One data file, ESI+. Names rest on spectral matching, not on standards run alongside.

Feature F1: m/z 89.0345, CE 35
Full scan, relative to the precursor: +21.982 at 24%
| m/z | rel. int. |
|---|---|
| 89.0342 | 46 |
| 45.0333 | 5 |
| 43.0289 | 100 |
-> Ion C2H5N2O2+, likely [M+H]+ of C2H4N2O2; structure open. Class: Carboxylic acids and derivatives. RT 6.7 min.

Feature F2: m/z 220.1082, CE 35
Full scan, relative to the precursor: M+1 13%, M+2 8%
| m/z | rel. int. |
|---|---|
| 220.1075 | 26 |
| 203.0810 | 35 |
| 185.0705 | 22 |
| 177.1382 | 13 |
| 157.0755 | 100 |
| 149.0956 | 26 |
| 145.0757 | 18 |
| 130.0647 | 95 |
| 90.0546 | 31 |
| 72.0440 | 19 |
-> Ion C11H14N3O2+, likely [M+H]+ of C11H13N3O2; structure open. RT 6.5 min.
Peak formulas, by exact mass: 72.0440 C3H6NO+; 90.0546 C3H8NO2+; 130.0647 C9H8N+ (loss of C2H6N2O2); 145.0757 C9H9N2+ (loss of C2H5NO2); 149.0956 C10H13O+ (loss of CHN3O); 157.0755 C10H9N2+ (loss of CH5NO2); 185.0705 C11H9N2O+ (loss of H2O + NH3); 203.0810 C11H11N2O2+ (loss of NH3); 220.1075 C11H14N3O2+ precursor

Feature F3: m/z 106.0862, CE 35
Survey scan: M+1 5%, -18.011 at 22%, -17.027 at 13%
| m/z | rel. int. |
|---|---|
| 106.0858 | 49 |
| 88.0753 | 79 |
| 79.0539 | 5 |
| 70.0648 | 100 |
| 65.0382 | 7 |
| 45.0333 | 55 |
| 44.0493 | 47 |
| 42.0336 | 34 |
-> Putatively Diethanolamine (C4H11NO2, [M+H]+): OCCNCCO. RT 6.5 min.
Peak formulas, by exact mass: 42.0336 C2H4N+ (loss of C2H8O2); 44.0493 C2H6N+ (loss of C2H6O2); 45.0333 C2H5O+ (loss of C2H7NO); 70.0648 C4H8N+ (loss of 2 H2O); 88.0753 C4H10NO+ (loss of H2O); 106.0858 C4H12NO2+ precursor

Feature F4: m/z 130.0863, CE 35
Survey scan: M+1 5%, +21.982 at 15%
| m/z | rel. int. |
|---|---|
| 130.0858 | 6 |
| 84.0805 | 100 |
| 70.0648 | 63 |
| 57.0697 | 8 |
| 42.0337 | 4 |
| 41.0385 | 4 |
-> Ion C6H12NO2+, likely [M+H]+ of C6H11NO2; structure open. Class: Carboxylic acids and derivatives. RT 6.8 min.
Chance of each structure for C6H11NO2 [M+H]+: Pipecolic acid, O=C(O)C1CCCCN1 0.37; other 0.63
Peak formulas, by exact mass: 41.0385 C3H5+ (loss of C3H7NO2); 42.0337 C2H4N+ (loss of C4H8O2); 57.0697 C4H9+ (loss of C2H3NO2); 70.0648 C4H8N+ (loss of C2H4O2); 84.0805 C5H10N+ (loss of CH2O2); 130.0858 C6H12NO2+ precursor

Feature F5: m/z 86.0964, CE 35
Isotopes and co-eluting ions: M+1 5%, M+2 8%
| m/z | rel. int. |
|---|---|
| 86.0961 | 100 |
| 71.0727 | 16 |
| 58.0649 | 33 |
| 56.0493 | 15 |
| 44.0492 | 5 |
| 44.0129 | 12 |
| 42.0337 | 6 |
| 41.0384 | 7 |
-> Composition C5H12N+; not identified further. May be an in-source fragment. RT 6.4 min.
Peak formulas, by exact mass: 41.0384 C3H5+ (loss of C2H7N); 42.0337 C2H4N+ (loss of C3H8); 44.0492 C2H6N+ (loss of C3H6); 56.0493 C3H6N+ (loss of C2H6); 58.0649 C3H8N+ (loss of C2H4); 86.0961 C5H12N+ precursor

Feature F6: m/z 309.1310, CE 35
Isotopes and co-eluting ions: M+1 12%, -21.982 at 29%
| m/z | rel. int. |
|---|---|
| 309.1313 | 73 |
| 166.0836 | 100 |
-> Unknown. RT 6.6 min.

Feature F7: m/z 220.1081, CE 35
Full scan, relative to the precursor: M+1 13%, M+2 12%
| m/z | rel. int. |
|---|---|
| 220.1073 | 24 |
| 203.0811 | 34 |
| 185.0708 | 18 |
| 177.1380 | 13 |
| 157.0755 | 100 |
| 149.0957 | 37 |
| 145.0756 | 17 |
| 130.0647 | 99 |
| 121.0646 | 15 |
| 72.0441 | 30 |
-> Ion C11H14N3O2+, likely [M+H]+ of C11H13N3O2; structure open. RT 6.4 min.
Peak formulas, by exact mass: 72.0441 C3H6NO+; 121.0646 C8H9O+ (loss of C3H5N3O); 130.0647 C9H8N+ (loss of C2H6N2O2); 145.0756 C9H9N2+ (loss of C2H5NO2); 149.0957 C10H13O+ (loss of CHN3O); 157.0755 C10H9N2+ (loss of CH5NO2); 185.0708 C11H9N2O+ (loss of H2O + NH3); 203.0811 C11H11N2O2+ (loss of NH3); 220.1073 C11H14N3O2+ precursor

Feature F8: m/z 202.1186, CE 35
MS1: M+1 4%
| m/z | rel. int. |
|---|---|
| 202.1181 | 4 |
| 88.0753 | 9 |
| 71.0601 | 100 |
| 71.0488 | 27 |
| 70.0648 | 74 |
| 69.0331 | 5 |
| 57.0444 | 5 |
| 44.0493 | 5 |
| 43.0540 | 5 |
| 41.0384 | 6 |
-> Ion C8H16N3O3+, likely [M+H]+ of C8H15N3O3; structure open. Class: Carboxylic acids and derivatives. RT 6.5 min.
Chance of each structure for C8H15N3O3 [M+H]+: 2-Oxo-5-(3,3-dimethylguanidine-1-yl)pentanoic acid, CN(C)C(N)=NCCCC(=O)C(=O)O 0.26; 5-(3,3'-dimethylguanidino)-2-oxopentanoate, CN=C(NC)NCCCC(=O)C(=O)O 0.26; CN(C)NC=NCCCC(=O)C(=O)O 0.05; other 0.43
Peak formulas, by exact mass: 41.0384 C3H5+; 43.0540 C3H7+; 44.0493 C2H6N+; 57.0444 C2H5N2+; 69.0331 C4H5O+; 70.0648 C4H8N+; 71.0488 C4H7O+; 71.0601 C3H7N2+; 88.0753 C4H10NO+; 202.1181 C8H16N3O3+ precursor

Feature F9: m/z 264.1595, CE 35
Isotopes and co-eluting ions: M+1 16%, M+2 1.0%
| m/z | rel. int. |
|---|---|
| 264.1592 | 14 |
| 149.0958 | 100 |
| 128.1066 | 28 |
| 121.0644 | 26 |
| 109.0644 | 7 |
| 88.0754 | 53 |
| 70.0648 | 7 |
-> Ion C15H22NO3+, likely [M+H]+ of C15H21NO3; structure open. RT 6.5 min.
Chance of each structure for C15H21NO3 [M+H]+: 1-(4-methoxyphenyl)-2-methyl-2-morpholin-4-ylpropan-1-one, COc1ccc(C(=O)C(C)(C)N2CCOCC2)cc1 0.49; 1-(3-methoxyphenyl)-2-methyl-2-morpholin-4-ylpropan-1-one, COc1cccc(C(=O)C(C)(C)N2CCOCC2)c1 0.26; other 0.25
Peak formulas, by exact mass: 70.0648 C4H8N+; 88.0754 C4H10NO+; 109.0644 C7H9O+; 121.0644 C8H9O+; 128.1066 C7H14NO+; 149.0958 C10H13O+; 264.1592 C15H22NO3+ precursor

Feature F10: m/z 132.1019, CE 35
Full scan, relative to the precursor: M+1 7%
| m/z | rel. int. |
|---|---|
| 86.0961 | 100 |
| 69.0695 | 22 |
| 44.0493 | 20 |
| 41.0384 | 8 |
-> Composition C6H14NO2+; not identified further. Class: Carboxylic acids and derivatives. RT 6.8 min.
Peak formulas, by exact mass: 41.0384 C3H5+ (loss of C3H9NO2); 44.0493 C2H6N+ (loss of C4H8O2); 69.0695 C5H9+ (loss of CH5NO2); 86.0961 C5H12N+ (loss of CH2O2)

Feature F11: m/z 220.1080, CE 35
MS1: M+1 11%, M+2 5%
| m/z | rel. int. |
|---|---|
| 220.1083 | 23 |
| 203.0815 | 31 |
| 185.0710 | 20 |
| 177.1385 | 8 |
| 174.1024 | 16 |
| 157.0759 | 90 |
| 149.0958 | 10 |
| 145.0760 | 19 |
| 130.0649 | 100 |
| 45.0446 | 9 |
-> Ion C11H14N3O2+, likely [M+H]+ of C11H13N3O2; structure open. RT 6.7 min.
Peak formulas, by exact mass: 130.0649 C9H8N+ (loss of C2H6N2O2); 145.0760 C9H9N2+ (loss of C2H5NO2); 149.0958 C10H13O+ (loss of CHN3O); 157.0759 C10H9N2+ (loss of CH5NO2); 174.1024 C10H12N3+ (loss of CH2O2); 185.0710 C11H9N2O+ (loss of H2O + NH3); 203.0815 C11H11N2O2+ (loss of NH3); 220.1083 C11H14N3O2+ precursor

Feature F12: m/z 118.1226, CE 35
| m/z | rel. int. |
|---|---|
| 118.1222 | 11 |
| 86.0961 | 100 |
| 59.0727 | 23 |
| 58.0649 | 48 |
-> Composition C6H16NO+; not identified further. RT 6.4 min.
Chance of each structure for C6H15NO [M+H]+: N,N-diethylethanamine oxide, CC[N+]([O-])(CC)CC 0.11; other 0.89
Peak formulas, by exact mass: 58.0649 C3H8N+ (loss of C3H8O); 86.0961 C5H12N+ (loss of CH4O); 118.1222 C6H16NO+ precursor

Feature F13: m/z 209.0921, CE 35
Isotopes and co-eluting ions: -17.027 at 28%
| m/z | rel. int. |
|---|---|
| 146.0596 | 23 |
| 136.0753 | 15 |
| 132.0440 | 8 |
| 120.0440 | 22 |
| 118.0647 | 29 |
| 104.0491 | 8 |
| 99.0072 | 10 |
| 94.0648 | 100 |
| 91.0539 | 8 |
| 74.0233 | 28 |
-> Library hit: Kynurenine; C10H12N2O3; [M+H]+; Nc1ccccc1C(=O)CC(N)C(=O)O. Class: Organic oxygen compounds / Organooxygen compounds. RT 6.7 min.
Peak formulas, by exact mass: 74.0233 C2H4NO2+; 91.0539 C7H7+; 94.0648 C6H8N+ (*c1ccccc1N); 99.0072 C4H3O3+; 104.0491 C7H6N+; 118.0647 C8H8N+ (loss of C2H5NO3); 120.0440 C7H6NO+ (*C(=O)c1ccccc1N); 132.0440 C8H6NO+ (loss of C2H7NO2); 136.0753 C8H10NO+ (*CC(=O)c1ccccc1N); 146.0596 C9H8NO+ (loss of CH5NO2)

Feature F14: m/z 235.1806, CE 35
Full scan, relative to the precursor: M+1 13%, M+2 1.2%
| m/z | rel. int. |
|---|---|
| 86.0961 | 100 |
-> Ion C14H23N2O+, likely [M+H]+ of C14H22N2O; structure open. RT 6.8 min.
Peak formulas, by exact mass: 86.0961 C5H12N+

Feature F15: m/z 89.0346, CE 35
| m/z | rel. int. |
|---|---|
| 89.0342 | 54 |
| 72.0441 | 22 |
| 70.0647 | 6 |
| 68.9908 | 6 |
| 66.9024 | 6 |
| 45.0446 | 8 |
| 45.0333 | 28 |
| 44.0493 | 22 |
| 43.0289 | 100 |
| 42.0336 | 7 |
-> Ion C2H5N2O2+, likely [M+H]+ of C2H4N2O2; structure open. Class: Carboxylic acids and derivatives. RT 6.5 min.

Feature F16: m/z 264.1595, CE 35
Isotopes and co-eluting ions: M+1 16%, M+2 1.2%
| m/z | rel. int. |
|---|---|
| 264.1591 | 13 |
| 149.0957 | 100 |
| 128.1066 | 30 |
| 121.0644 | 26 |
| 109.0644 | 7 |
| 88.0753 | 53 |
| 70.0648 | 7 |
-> Composition C15H22NO3+; not identified further. Class: Organooxygen compounds. RT 6.8 min.
Peak formulas, by exact mass: 70.0648 C4H8N+; 88.0753 C4H10NO+; 109.0644 C7H9O+; 121.0644 C8H9O+; 128.1066 C7H14NO+; 149.0957 C10H13O+; 264.1591 C15H22NO3+ precursor

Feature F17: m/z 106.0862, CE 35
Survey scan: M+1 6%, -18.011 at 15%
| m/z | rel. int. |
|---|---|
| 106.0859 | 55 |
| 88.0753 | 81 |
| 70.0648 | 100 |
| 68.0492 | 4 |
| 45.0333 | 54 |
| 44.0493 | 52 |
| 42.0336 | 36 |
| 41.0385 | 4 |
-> [M+H]+ of Diethanolamine (C4H11NO2); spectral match. N(CCO)CCO. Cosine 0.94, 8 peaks. RT 6.6 min.
Peak formulas, by exact mass: 41.0385 C3H5+ (loss of CH7NO2); 42.0336 C2H4N+ (loss of C2H8O2); 44.0493 C2H6N+ (loss of C2H6O2); 45.0333 C2H5O+ (loss of C2H7NO); 70.0648 C4H8N+ (loss of 2 H2O); 88.0753 C4H10NO+ (loss of H2O); 106.0859 C4H12NO2+ precursor

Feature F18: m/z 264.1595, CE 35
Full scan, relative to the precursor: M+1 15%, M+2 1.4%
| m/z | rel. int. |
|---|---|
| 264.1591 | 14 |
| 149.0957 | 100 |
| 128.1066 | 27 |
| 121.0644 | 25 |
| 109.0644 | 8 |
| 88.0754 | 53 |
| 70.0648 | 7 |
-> Composition C15H22NO3+; not identified further. Class: Organooxygen compounds. RT 6.7 min.
Peak formulas, by exact mass: 70.0648 C4H8N+; 88.0754 C4H10NO+; 109.0644 C7H9O+; 121.0644 C8H9O+; 128.1066 C7H14NO+; 149.0957 C10H13O+; 264.1591 C15H22NO3+ precursor

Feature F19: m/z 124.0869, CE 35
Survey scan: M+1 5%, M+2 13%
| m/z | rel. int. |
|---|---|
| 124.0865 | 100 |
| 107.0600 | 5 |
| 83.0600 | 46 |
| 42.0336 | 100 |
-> Composition C6H10N3+; not identified further. RT 6.5 min.
Peak formulas, by exact mass: 42.0336 C2H4N+ (loss of C4H6N2); 83.0600 C4H7N2+ (loss of C2H3N); 107.0600 C6H7N2+ (loss of NH3); 124.0865 C6H10N3+ precursor

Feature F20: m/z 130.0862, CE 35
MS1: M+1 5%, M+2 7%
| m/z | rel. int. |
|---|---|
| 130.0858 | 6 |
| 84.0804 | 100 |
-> Ion C6H12NO2+, likely [M+H]+ of C6H11NO2; structure open. RT 6.6 min.
Chance of each structure for C6H11NO2 [M+H]+: Pipecolic acid, O=C(O)C1CCCCN1 0.18; cycloleucine, NC1(C(=O)O)CCCC1 0.04; N-Methyl-L-proline, CN1CCCC1C(=O)O 0.04; other 0.74
Peak formulas, by exact mass: 84.0804 C5H10N+ (loss of CH2O2); 130.0858 C6H12NO2+ precursor

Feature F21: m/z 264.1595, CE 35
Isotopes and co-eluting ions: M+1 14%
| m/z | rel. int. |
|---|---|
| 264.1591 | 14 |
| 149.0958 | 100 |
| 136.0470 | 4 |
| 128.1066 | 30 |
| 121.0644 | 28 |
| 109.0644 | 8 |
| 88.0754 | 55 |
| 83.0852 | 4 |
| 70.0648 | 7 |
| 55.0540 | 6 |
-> Composition C15H22NO3+; not identified further. Class: Organooxygen compounds. RT 6.6 min.
Peak formulas, by exact mass: 55.0540 C4H7+; 70.0648 C4H8N+; 83.0852 C6H11+; 88.0754 C4H10NO+; 109.0644 C7H9O+; 121.0644 C8H9O+; 128.1066 C7H14NO+; 149.0958 C10H13O+; 264.1591 C15H22NO3+ precursor

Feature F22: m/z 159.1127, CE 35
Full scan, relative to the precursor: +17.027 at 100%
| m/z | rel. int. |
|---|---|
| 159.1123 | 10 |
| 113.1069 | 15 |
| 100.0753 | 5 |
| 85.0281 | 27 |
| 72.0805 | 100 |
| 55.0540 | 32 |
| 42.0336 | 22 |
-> Ion C7H15N2O2+, likely [M+H]+ of C7H14N2O2; structure open. RT 6.6 min.
Peak formulas, by exact mass: 42.0336 C2H4N+; 55.0540 C4H7+; 72.0805 C4H10N+ (loss of C3H5NO2); 85.0281 C4H5O2+ (loss of C3H10N2); 100.0753 C5H10NO+ (loss of C2H5NO); 113.1069 C6H13N2+ (loss of CH2O2); 159.1123 C7H15N2O2+ precursor

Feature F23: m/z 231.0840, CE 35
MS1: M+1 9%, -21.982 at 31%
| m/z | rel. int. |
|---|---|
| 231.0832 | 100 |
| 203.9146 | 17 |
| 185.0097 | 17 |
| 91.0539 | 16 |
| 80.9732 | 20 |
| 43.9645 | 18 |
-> Unassigned. RT 6.8 min.

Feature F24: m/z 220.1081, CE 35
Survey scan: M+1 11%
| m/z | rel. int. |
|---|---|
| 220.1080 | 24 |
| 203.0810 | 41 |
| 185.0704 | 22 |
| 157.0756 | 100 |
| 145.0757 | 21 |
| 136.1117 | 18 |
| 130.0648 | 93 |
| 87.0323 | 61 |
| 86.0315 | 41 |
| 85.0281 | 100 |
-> Ion C11H14N3O2+, likely [M+H]+ of C11H13N3O2; structure open. RT 6.6 min.
Chance of each structure for C11H13N3O2 [M+H]+: 4-amino-tryptophan, Nc1cccc2[nH]cc(CC(N)C(=O)O)c12 0.07; NC(=O)C1CC2(O)c3ccccc3NC2N1 0.04; O=C(O)C1NNC2c3cccnc3CCC12 0.04; other 0.85
Peak formulas, by exact mass: 85.0281 C4H5O2+; 130.0648 C9H8N+ (loss of C2H6N2O2); 136.1117 C9H14N+ (loss of C2N2O2); 145.0757 C9H9N2+ (loss of C2H5NO2); 157.0756 C10H9N2+ (loss of CH5NO2); 185.0704 C11H9N2O+ (loss of H2O + NH3); 203.0810 C11H11N2O2+ (loss of NH3); 220.1080 C11H14N3O2+ precursor

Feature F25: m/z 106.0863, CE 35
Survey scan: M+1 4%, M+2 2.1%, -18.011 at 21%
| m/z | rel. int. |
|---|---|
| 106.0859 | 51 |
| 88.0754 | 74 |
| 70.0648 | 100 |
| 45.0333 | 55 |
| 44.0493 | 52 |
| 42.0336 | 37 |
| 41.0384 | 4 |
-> Level 2: Diethanolamine | C4H11NO2 | [M+H]+ | OCCNCCO. Class: Organic nitrogen compounds > Organonitrogen compounds. RT 6.4 min.
Peak formulas, by exact mass: 41.0384 C3H5+ (loss of CH7NO2); 42.0336 C2H4N+ (loss of C2H8O2); 44.0493 C2H6N+ (loss of C2H6O2); 45.0333 C2H5O+ (loss of C2H7NO); 70.0648 C4H8N+ (loss of 2 H2O); 88.0754 C4H10NO+ (loss of H2O); 106.0859 C4H12NO2+ precursor

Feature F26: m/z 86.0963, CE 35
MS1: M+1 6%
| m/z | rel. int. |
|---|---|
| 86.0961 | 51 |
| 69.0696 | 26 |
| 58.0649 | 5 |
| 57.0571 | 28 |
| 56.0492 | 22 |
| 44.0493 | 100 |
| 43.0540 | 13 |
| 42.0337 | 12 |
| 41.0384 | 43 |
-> Composition C5H12N+; not identified further. May be an in-source fragment. RT 6.7 min.
Peak formulas, by exact mass: 41.0384 C3H5+ (loss of C2H7N); 42.0337 C2H4N+ (loss of C3H8); 43.0540 C3H7+ (loss of C2H5N); 44.0493 C2H6N+ (loss of C3H6); 56.0492 C3H6N+ (loss of C2H6); 58.0649 C3H8N+ (loss of C2H4); 69.0696 C5H9+ (loss of NH3); 86.0961 C5H12N+ precursor

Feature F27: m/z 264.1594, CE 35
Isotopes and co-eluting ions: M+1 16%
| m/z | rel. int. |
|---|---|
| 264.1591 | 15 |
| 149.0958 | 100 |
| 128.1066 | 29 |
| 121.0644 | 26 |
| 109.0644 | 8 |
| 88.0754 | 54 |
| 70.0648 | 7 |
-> Composition C15H22NO3+; not identified further. Class: Organooxygen compounds. RT 6.5 min.
Peak formulas, by exact mass: 70.0648 C4H8N+; 88.0754 C4H10NO+; 109.0644 C7H9O+; 121.0644 C8H9O+; 128.1066 C7H14NO+; 149.0958 C10H13O+; 264.1591 C15H22NO3+ precursor

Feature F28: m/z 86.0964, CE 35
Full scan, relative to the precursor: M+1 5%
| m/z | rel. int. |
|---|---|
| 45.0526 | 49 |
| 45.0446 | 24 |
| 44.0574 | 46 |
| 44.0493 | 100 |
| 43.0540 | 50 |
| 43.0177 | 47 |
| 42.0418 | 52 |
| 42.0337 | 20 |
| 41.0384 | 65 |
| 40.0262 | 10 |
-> Composition C5H12N+; not identified further. May be an in-source fragment. RT 6.6 min.
Peak formulas, by exact mass: 41.0384 C3H5+ (loss of C2H7N); 42.0337 C2H4N+ (loss of C3H8); 43.0540 C3H7+ (loss of C2H5N); 44.0493 C2H6N+ (loss of C3H6)

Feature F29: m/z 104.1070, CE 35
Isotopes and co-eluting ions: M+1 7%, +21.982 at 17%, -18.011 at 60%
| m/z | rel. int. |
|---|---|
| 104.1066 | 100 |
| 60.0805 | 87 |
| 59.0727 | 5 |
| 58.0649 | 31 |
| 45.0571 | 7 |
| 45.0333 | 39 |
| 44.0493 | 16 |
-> [M]+, C5H14NO, C[N+](C)(C)CCO, Choline [level 2]. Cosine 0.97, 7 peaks. RT 6.4 min.
Peak formulas, by exact mass: 44.0493 C2H6N+ (loss of C3H8O); 45.0333 C2H5O+ (loss of C3H9N); 58.0649 C3H8N+ dimethyliminium; 60.0805 C3H10N+ protonated trimethylamine; 104.1066 C5H14NO+ precursor

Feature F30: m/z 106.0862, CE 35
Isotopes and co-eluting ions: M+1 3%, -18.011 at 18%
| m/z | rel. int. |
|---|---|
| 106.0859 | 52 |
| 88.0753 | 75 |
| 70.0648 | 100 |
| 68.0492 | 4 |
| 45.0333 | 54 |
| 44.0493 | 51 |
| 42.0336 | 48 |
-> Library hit: Diethanolamine; C4H11NO2; [M+H]+; OCCNCCO. (Organonitrogen compounds). RT 6.7 min.
Peak formulas, by exact mass: 42.0336 C2H4N+ (loss of C2H8O2); 44.0493 C2H6N+ (loss of C2H6O2); 45.0333 C2H5O+ (loss of C2H7NO); 70.0648 C4H8N+ (loss of 2 H2O); 88.0753 C4H10NO+ (loss of H2O); 106.0859 C4H12NO2+ precursor

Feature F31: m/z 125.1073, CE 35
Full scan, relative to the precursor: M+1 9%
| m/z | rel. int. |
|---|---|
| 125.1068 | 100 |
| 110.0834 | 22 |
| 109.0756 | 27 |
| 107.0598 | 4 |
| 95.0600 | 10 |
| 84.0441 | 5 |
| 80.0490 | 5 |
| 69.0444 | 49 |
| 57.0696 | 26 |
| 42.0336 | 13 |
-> Composition C7H13N2+; not identified further. Class: Azoles. RT 6.8 min.
Peak formulas, by exact mass: 42.0336 C2H4N+ (loss of C5H9N); 57.0696 C4H9+ (loss of C3H4N2); 69.0444 C3H5N2+ (loss of C4H8); 80.0490 C5H6N+ (loss of C2H7N); 95.0600 C5H7N2+ (loss of C2H6); 109.0756 C6H9N2+ (loss of CH4); 125.1068 C7H13N2+ precursor

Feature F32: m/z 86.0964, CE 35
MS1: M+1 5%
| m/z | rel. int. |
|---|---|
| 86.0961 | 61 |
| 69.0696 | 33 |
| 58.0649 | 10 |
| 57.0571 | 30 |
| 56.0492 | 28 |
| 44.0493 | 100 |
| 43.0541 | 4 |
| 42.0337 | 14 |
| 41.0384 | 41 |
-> Composition C5H12N+; not identified further. May be an in-source fragment. RT 6.8 min.
Peak formulas, by exact mass: 41.0384 C3H5+ (loss of C2H7N); 42.0337 C2H4N+ (loss of C3H8); 43.0541 C3H7+ (loss of C2H5N); 44.0493 C2H6N+ (loss of C3H6); 56.0492 C3H6N+ (loss of C2H6); 58.0649 C3H8N+ (loss of C2H4); 69.0696 C5H9+ (loss of NH3); 86.0961 C5H12N+ precursor

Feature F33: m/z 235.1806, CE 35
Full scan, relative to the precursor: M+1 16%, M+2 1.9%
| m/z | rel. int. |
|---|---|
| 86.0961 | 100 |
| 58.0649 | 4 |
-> Ion C14H23N2O+, likely [M+H]+ of C14H22N2O; structure open. RT 6.8 min.
Peak formulas, by exact mass: 58.0649 C3H8N+; 86.0961 C5H12N+

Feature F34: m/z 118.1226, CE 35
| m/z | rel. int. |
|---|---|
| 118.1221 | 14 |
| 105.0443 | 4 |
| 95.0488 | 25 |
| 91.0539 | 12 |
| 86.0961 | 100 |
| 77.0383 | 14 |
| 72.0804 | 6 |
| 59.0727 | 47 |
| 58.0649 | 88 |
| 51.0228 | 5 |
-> Composition C6H16NO+; not identified further. RT 6.6 min.
Chance of each structure for C6H15NO [M+H]+: N,N-diethylethanamine oxide, CC[N+]([O-])(CC)CC 0.10; other 0.90
Peak formulas, by exact mass: 58.0649 C3H8N+ (loss of C3H8O); 72.0804 C4H10N+ (loss of C2H6O); 86.0961 C5H12N+ (loss of CH4O); 118.1221 C6H16NO+ precursor

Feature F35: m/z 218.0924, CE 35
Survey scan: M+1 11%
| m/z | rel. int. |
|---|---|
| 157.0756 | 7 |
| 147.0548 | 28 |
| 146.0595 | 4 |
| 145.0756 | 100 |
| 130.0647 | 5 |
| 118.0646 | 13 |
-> Ion C11H12N3O2+, likely [M+H]+ of C11H11N3O2; structure open. RT 6.5 min.
Peak formulas, by exact mass: 118.0646 C8H8N+; 130.0647 C9H8N+ (loss of C2H4N2O2); 145.0756 C9H9N2+ (loss of C2H3NO2); 146.0595 C9H8NO+ (loss of C2H4N2O); 147.0548 C8H7N2O+ (loss of C3H5NO); 157.0756 C10H9N2+ (loss of CH3NO2)

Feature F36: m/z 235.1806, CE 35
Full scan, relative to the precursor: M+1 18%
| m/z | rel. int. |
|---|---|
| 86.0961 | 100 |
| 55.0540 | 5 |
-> Ion C14H23N2O+, likely [M+H]+ of C14H22N2O; structure open. RT 6.6 min.
Peak formulas, by exact mass: 55.0540 C4H7+; 86.0961 C5H12N+

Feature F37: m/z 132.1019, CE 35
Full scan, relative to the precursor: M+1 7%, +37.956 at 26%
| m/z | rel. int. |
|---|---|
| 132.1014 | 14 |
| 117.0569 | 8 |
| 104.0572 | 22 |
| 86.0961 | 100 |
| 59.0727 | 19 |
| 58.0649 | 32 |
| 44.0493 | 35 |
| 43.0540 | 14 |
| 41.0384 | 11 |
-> Composition C6H14NO2+; not identified further. Class: Carboxylic acids and derivatives. RT 6.5 min.
Peak formulas, by exact mass: 41.0384 C3H5+ (loss of C3H9NO2); 43.0540 C3H7+ (loss of C3H7NO2); 44.0493 C2H6N+ (loss of C4H8O2); 58.0649 C3H8N+ (loss of C3H6O2); 86.0961 C5H12N+ (loss of CH2O2); 132.1014 C6H14NO2+ precursor

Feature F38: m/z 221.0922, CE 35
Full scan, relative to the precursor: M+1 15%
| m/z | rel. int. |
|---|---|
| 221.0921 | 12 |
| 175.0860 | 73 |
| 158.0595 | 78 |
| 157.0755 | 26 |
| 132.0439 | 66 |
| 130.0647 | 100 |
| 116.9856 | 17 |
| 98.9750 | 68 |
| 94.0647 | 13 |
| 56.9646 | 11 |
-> Ion C11H13N2O3+, likely [M+H]+ of C11H12N2O3; structure open. RT 6.4 min.
Chance of each structure for C11H12N2O3 [M+H]+: Oxindolylalanine, NC(CC1C(=O)Nc2ccccc21)C(=O)O 0.48; O=C(O)C1CC2c3ccccc3NOC2N1 0.08; O=C(O)C1CC2(O)c3ccccc3NC2N1 0.03; other 0.41
Peak formulas, by exact mass: 94.0647 C6H8N+; 130.0647 C9H8N+ (loss of C2H5NO3); 132.0439 C8H6NO+ (loss of C3H7NO2); 157.0755 C10H9N2+ (loss of CH2O2 + H2O); 158.0595 C10H8NO+ (loss of CH5NO2); 175.0860 C10H11N2O+ (loss of CH2O2); 221.0921 C11H13N2O3+ precursor

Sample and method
Organism: Homo sapiens
Acquired on: Thermo Orbitrap Fusion Lumos Tribrid
Clinical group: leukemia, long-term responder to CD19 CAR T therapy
Treatment: CD19 CAR T cell therapy
Material: bone marrow serum
Time: day 28 after CAR T infusion
Method: HILIC positive
This injection: sample source: Bone marrow serum
Dataset: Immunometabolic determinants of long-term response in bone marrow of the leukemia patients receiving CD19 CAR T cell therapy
